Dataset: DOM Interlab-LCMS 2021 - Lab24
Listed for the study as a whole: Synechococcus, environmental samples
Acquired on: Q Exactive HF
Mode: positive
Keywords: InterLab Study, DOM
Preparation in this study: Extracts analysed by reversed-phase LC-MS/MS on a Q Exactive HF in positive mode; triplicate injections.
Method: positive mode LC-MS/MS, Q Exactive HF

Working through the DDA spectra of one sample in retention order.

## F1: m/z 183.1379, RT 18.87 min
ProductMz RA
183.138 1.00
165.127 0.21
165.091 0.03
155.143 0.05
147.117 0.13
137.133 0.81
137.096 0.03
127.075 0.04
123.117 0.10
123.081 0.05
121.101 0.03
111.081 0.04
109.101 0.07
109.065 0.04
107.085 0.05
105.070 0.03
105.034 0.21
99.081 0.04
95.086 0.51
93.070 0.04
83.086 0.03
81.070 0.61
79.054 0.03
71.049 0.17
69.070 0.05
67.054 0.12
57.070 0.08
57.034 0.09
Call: Composition C11H19O2+; not identified further. Possibly formed in the source.
Peak formulas, by exact mass: 183.138 precursor; 165.127 C11H17O+ loss of H2O; 155.143 C10H19O+ loss of CO; 147.117 C11H15+ loss of 2 H2O; 137.133 C10H17+ loss of CH2O2; 127.075 C7H11O2+ loss of C4H8; 123.117 C9H15+ loss of C2H4O2; 123.081 C8H11O+ loss of C3H8O; 111.081 C7H11O+ loss of C4H8O; 109.101 C8H13+ loss of C3H6O2; 109.065 C7H9O+ loss of C4H10O; 107.085 C8H11+ loss of C3H8O2; 105.070 C8H9+ loss of C3H10O2; 99.081 C6H11O+ loss of C5H8O; 95.086 C7H11+ loss of C4H8O2; 93.070 C7H9+ loss of C4H10O2; 81.070 C6H9+ loss of C5H10O2; 71.049 C4H7O+ loss of C7H12O; 69.070 C5H9+ loss of C6H10O2; 67.054 C5H7+ loss of C6H12O2; 57.070 C4H9+ loss of C7H10O2; 57.034 C3H5O+ loss of C8H14O

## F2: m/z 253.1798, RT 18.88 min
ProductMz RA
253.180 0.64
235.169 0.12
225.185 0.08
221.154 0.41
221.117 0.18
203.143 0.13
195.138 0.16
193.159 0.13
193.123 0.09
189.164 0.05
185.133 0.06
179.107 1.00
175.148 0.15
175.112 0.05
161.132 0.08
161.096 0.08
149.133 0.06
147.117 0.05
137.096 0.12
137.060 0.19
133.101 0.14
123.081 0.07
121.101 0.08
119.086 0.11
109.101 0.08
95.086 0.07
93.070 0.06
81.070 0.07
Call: Composition C15H25O3+; not identified further.
Peak formulas, by exact mass: 253.180 precursor; 235.169 C15H23O2+ loss of H2O; 225.185 C14H25O2+ loss of CO; 221.154 C14H21O2+ loss of CH4O; 203.143 C14H19O+ loss of CH6O2; 195.138 C12H19O2+ loss of C3H6O; 193.159 C13H21O+ loss of C2H4O2; 193.123 C12H17O2+ loss of C3H8O; 189.164 C14H21+ loss of CH2O2 + H2O; 185.133 C14H17+ loss of CH8O3; 179.107 C11H15O2+ loss of C4H10O; 175.148 C13H19+ loss of C2H6O3; 175.112 C12H15O+ loss of C3H10O2; 161.132 C12H17+ loss of C3H8O3; 149.133 C11H17+ loss of C4H8O3; 147.117 C11H15+ loss of C4H10O3; 137.096 C9H13O+ loss of C6H12O2; 137.060 C8H9O2+ loss of C7H16O; 133.101 C10H13+ loss of C5H12O3; 123.081 C8H11O+ loss of C7H14O2; 121.101 C9H13+ loss of C6H12O3; 119.086 C9H11+ loss of C6H14O3; 109.101 C8H13+ loss of C7H12O3; 95.086 C7H11+ loss of C8H14O3; 93.070 C7H9+ loss of C8H16O3; 81.070 C6H9+ loss of C9H16O3

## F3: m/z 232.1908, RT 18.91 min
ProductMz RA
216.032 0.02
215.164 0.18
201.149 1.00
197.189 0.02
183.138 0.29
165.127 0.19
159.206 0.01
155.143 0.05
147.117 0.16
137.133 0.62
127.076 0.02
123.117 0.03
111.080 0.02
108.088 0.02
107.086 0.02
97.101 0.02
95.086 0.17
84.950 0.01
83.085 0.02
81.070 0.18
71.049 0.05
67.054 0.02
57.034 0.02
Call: Composition C12H26NO3+; not identified further. Likely class: Fatty Acyls.
Peak formulas, by exact mass: 215.164 C12H23O3+ loss of NH3; 201.149 C11H21O3+ loss of CH5N; 183.138 C11H19O2+ loss of CH7NO; 165.127 C11H17O+ loss of CH9NO2; 155.143 C10H19O+ loss of C2H7NO2; 147.117 C11H15+ loss of CH11NO3; 137.133 C10H17+ loss of C2H9NO3; 95.086 C7H11+ loss of C5H15NO3; 81.070 C6H9+ loss of C6H17NO3; 71.049 C4H7O+ loss of C8H19NO2

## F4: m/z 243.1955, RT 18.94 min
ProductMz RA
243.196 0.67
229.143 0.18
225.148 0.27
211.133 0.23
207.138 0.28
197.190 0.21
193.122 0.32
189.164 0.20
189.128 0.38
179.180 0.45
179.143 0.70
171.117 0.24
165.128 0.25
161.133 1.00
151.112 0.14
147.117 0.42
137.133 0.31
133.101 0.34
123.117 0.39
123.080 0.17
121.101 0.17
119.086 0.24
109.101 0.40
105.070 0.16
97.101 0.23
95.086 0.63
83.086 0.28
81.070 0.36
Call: Ion C14H27O3+, likely [M+H]+ of C14H26O3; structure open.
Peak formulas, by exact mass: 243.196 precursor; 197.190 C13H25O+ loss of CH2O2; 189.164 C14H21+ loss of 3 H2O; 179.180 C13H23+ loss of CH2O2 + H2O; 179.143 C12H19O+ loss of C2H8O2; 165.128 C11H17O+ loss of C3H10O2; 161.133 C12H17+ loss of C2H10O3; 147.117 C11H15+ loss of C3H12O3; 137.133 C10H17+ loss of C4H10O3; 133.101 C10H13+ loss of C4H14O3; 123.117 C9H15+ loss of C5H12O3; 123.080 C8H11O+ loss of C6H16O2; 121.101 C9H13+ loss of C5H14O3; 119.086 C9H11+ loss of C5H16O3; 109.101 C8H13+ loss of C6H14O3; 105.070 C8H9+ loss of C6H18O3; 97.101 C7H13+ loss of C7H14O3; 95.086 C7H11+ loss of C7H16O3; 83.086 C6H11+ loss of C8H16O3; 81.070 C6H9+ loss of C8H18O3

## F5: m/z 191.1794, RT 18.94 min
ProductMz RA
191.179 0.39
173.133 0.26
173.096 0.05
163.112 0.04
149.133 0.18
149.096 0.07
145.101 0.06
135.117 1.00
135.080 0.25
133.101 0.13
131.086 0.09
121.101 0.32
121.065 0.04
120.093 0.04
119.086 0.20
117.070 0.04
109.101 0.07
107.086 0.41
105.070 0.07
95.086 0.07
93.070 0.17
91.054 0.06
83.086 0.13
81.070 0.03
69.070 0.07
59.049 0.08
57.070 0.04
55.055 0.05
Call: Composition C14H23+; not identified further.
Peak formulas, by exact mass: 191.179 precursor; 149.133 C11H17+ loss of C3H6; 135.117 C10H15+ loss of C4H8; 133.101 C10H13+ loss of C4H10; 121.101 C9H13+ loss of C5H10; 119.086 C9H11+ loss of C5H12; 109.101 C8H13+ loss of C6H10; 107.086 C8H11+ loss of C6H12; 105.070 C8H9+ loss of C6H14; 95.086 C7H11+ loss of C7H12; 93.070 C7H9+ loss of C7H14; 91.054 C7H7+ loss of C7H16; 83.086 C6H11+ loss of C8H12; 69.070 C5H9+ loss of C9H14; 57.070 C4H9+ loss of C10H14; 55.055 C4H7+ loss of C10H16
